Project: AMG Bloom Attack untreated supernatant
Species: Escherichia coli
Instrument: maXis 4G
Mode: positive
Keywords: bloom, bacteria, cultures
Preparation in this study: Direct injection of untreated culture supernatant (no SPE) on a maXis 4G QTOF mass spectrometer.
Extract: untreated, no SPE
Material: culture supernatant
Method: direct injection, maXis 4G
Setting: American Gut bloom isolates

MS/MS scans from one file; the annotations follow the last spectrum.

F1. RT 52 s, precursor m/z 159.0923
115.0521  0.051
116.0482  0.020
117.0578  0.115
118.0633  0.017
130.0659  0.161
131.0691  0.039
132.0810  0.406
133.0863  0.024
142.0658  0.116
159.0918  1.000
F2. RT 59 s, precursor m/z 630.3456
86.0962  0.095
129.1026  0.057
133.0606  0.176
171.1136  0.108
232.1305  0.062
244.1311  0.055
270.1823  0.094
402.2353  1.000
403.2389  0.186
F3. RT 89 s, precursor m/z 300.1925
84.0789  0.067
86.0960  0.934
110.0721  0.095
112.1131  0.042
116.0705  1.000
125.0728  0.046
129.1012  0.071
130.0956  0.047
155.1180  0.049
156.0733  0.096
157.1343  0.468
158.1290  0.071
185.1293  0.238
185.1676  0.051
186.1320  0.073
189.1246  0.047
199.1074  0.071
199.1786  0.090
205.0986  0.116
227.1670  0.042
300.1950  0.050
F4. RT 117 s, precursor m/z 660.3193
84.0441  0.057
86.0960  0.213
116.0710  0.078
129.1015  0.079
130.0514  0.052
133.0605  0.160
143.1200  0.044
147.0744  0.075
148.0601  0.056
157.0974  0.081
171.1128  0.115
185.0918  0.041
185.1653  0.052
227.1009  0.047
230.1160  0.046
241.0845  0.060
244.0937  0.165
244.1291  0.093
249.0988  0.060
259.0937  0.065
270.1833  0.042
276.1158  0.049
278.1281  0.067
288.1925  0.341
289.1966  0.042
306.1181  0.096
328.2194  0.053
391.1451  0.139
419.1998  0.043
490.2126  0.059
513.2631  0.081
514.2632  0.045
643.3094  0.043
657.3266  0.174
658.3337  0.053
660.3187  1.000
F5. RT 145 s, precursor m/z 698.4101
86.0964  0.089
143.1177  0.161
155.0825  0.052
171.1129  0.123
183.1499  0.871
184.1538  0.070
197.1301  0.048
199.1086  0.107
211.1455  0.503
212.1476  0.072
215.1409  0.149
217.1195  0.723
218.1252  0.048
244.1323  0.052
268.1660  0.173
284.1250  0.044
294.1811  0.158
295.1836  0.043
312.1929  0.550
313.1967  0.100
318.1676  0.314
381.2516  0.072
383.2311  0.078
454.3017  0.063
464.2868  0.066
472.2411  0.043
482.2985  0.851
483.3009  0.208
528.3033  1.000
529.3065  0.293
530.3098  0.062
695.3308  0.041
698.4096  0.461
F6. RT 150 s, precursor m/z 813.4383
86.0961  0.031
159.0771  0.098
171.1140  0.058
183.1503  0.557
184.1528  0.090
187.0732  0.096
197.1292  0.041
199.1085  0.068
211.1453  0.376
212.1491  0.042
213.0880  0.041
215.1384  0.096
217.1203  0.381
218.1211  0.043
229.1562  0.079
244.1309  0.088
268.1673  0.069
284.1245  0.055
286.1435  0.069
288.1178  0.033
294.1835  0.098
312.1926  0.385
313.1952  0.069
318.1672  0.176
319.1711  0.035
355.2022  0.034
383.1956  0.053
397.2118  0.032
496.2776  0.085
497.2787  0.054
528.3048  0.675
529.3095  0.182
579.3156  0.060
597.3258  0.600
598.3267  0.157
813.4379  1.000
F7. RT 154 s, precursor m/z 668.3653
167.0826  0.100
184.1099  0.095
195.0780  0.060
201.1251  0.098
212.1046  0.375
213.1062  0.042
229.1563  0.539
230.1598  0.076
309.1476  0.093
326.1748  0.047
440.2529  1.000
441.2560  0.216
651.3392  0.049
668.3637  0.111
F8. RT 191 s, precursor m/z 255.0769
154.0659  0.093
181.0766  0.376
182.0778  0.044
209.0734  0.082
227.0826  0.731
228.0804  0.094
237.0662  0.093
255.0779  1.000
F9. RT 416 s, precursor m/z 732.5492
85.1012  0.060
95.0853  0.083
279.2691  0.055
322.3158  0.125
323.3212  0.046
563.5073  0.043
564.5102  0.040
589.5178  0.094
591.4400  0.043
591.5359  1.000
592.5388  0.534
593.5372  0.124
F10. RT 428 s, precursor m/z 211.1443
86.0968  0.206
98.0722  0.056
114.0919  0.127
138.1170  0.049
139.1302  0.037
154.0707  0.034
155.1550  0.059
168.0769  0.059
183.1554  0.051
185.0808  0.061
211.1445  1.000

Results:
F1 (159.0923): Likely formula C10H10N2 ([M+H]+, ion C10H11N2+). Likely class: Indoles and derivatives.
Peak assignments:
- 117.0578 = C8H7N+•
- 130.0659 = C9H8N+ (loss of CH3N)
- 132.0810 = C9H10N+ (loss of HCN)
- 142.0658 = C10H8N+ (loss of NH3)
- 159.0918 = C10H11N2+ precursor
Chance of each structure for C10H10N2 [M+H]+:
- 1,2,3,4-tetrahydropyrrolo[2,3-b]indole, c1ccc2c3c([nH]c2c1)NCC3 (0.39)
- 3-(aziridin-2-yl)-1H-indole, c1ccc2c(C3CN3)c[nH]c2c1 (0.10)
- 2-(1H-indol-3-yl)ethanimine, N=CCc1c[nH]c2ccccc12 (0.06)
- something else (0.45)
F2 (630.3456): Likely formula C27H47N7O10 ([M+H]+, ion C27H48N7O10+). Likely class: Polypeptides.
Peak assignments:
- 86.0962 = C5H12N+
- 129.1026 = C6H13N2O+
- 133.0606 = C4H9N2O3+
- 171.1136 = C8H15N2O2+
- 244.1311 = C11H14N7+
- 270.1823 = C13H24N3O3+
F3 (300.1925): Likely formula C14H25N3O4 ([M+H]+, ion C14H26N3O4+). Likely class: Carboxylic acids and derivatives.
Peak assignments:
- 86.0960 = C5H12N+
- 110.0721 = C5H8N3+ (loss of C9H18O4)
- 112.1131 = C7H14N+ (loss of C7H12N2O4)
- 116.0705 = C5H10NO2+ (loss of C9H16N2O2)
- 155.1180 = C8H15N2O+ (loss of C6H11NO3)
- 157.1343 = C8H17N2O+ (loss of C6H9NO3)
- 158.1290 = C7H16N3O+ (loss of C7H10O3)
- 185.1293 = C9H17N2O2+ (loss of C5H9NO2)
- 189.1246 = C8H17N2O3+ (loss of C6H9NO)
- 199.1074 = C9H15N2O3+ (loss of C5H11NO)
- 205.0986 = C11H13N2O2+ (loss of C3H13NO2)
- 300.1950 = C14H26N3O4+ precursor
Chance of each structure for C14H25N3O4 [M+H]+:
- Ala-Ile-Pro, CCC(C)C(NC(=O)C(C)N)C(=O)N1CCCC1C(=O)O (0.11)
- Ala-Leu-Pro, CC(C)CC(NC(=O)C(C)N)C(=O)N1CCCC1C(=O)O (0.09)
- something else (0.80)
F4 (660.3193): Likely formula C27H45N7O12 ([M+H]+, ion C27H46N7O12+). Likely class: Polypeptides.
Peak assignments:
- 84.0441 = C4H6NO+
- 86.0960 = C5H12N+
- 116.0710 = C5H10NO2+
- 129.1015 = C6H13N2O+
- 133.0605 = C4H9N2O3+
- 148.0601 = C5H10NO4+
- 157.0974 = C7H13N2O2+
- 171.1128 = C8H15N2O2+
- 185.0918 = C8H13N2O3+
- 185.1653 = C10H21N2O+
- 230.1160 = C10H12N7+
- 249.0988 = C11H13N4O3+
- 276.1158 = C5H18N5O8+
- 278.1281 = C17H16N3O+
- 328.2194 = C11H30N5O6+
- 391.1451 = C14H23N4O9+
- 419.1998 = C13H31N4O11+
- 513.2631 = C21H41N2O12+ (loss of C6H5N5)
- 514.2632 = C21H36N7O8+ (loss of C6H10O4)
- 660.3187 = C27H46N7O12+ precursor
F5 (698.4101): Likely formula C32H55N7O10 ([M+H]+, ion C32H56N7O10+). Likely class: Polypeptides.
Peak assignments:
- 86.0964 = C5H12N+
- 143.1177 = C7H15N2O+
- 155.0825 = C7H11N2O2+
- 171.1129 = C8H15N2O2+
- 183.1499 = C10H19N2O+
- 199.1086 = C9H15N2O3+
- 211.1455 = C11H19N2O2+
- 215.1409 = C13H17N3+•
- 268.1660 = C13H22N3O3+
- 294.1811 = C15H24N3O3+
- 472.2411 = C20H34N5O8+
- 528.3033 = C24H42N5O8+ (loss of C8H14N2O2)
- 698.4096 = C32H56N7O10+ precursor
F6 (813.4383): Likely formula C36H60N8O13 ([M+H]+, ion C36H61N8O13+).
Peak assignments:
- 86.0961 = C5H12N+
- 159.0771 = C6H11N2O3+
- 171.1140 = C8H15N2O2+
- 183.1503 = C10H19N2O+
- 187.0732 = C8H7N6+
- 197.1292 = C10H17N2O2+
- 199.1085 = C9H15N2O3+
- 211.1453 = C11H19N2O2+
- 215.1384 = C10H19N2O3+
- 217.1203 = C10H13N6+
- 229.1562 = C11H21N2O3+
- 286.1435 = C17H20NO3+
- 355.2022 = C21H27N2O3+
- 497.2787 = C27H37N4O5+
- 813.4379 = C36H61N8O13+ precursor
F7 (668.3653): Likely formula C30H49N7O10 ([M+H]+, ion C30H50N7O10+). Likely class: Peptidomimetics.
Peak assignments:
- 167.0826 = C8H11N2O2+
- 229.1563 = C11H21N2O3+
- 651.3392 = C30H47N6O10+ (loss of NH3)
- 668.3637 = C30H50N7O10+ precursor
F8 (255.0769): Likely formula C14H10N2O3 ([M+H]+, ion C14H11N2O3+).
Peak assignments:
- 154.0659 = C11H8N+ (loss of C3H3NO3)
- 181.0766 = C12H9N2+ (loss of C2H2O3)
- 227.0826 = C13H11N2O2+ (loss of CO)
- 237.0662 = C14H9N2O2+ (loss of H2O)
- 255.0779 = C14H11N2O3+ precursor
Chance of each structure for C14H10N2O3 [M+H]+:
- 9H-Pyrido(3,4-b)indole-3-carboxylic acid, 1-acetyl-, CC(=O)c1nc(C(=O)O)cc2c1[nH]c1ccccc12 (0.15)
- O=C(O)c1cc2c([nH]c3ccccc32)c(C=CO)n1 (in silico) (0.10)
- something else (0.75)
F9 (732.5492): Likely formula C40H78NO8P ([M+H]+, ion C40H79NO8P+). Likely class: Glycerophospholipids.
Peak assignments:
- 85.1012 = C6H13+
- 95.0853 = C7H11+
- 279.2691 = C19H35O+
- 564.5102 = C32H71NO4P+ (loss of C8H8O4)
- 589.5178 = C38H69O4+ (loss of C2H10NO4P)
- 591.4400 = C32H64O7P+ (loss of C8H15NO)
- 591.5359 = C38H71O4+ (loss of C2H8NO4P)
F10 (211.1443): Likely formula C11H18N2O2 ([M+H]+, ion C11H19N2O2+).
Peak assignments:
- 86.0968 = C5H12N+ (loss of C6H7NO2)
- 114.0919 = C6H12NO+ (loss of C5H7NO)
- 155.1550 = C9H19N2+ (loss of C2O2)
- 211.1445 = C11H19N2O2+ precursor
Chance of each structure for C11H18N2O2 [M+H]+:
- Cyclo(proline-leucine), CC(C)CC1NC(=O)C2CCCN2C1=O (0.38)
- CCCCC1NC(=O)C2CCCN2C1=O (0.06)
- something else (0.56)
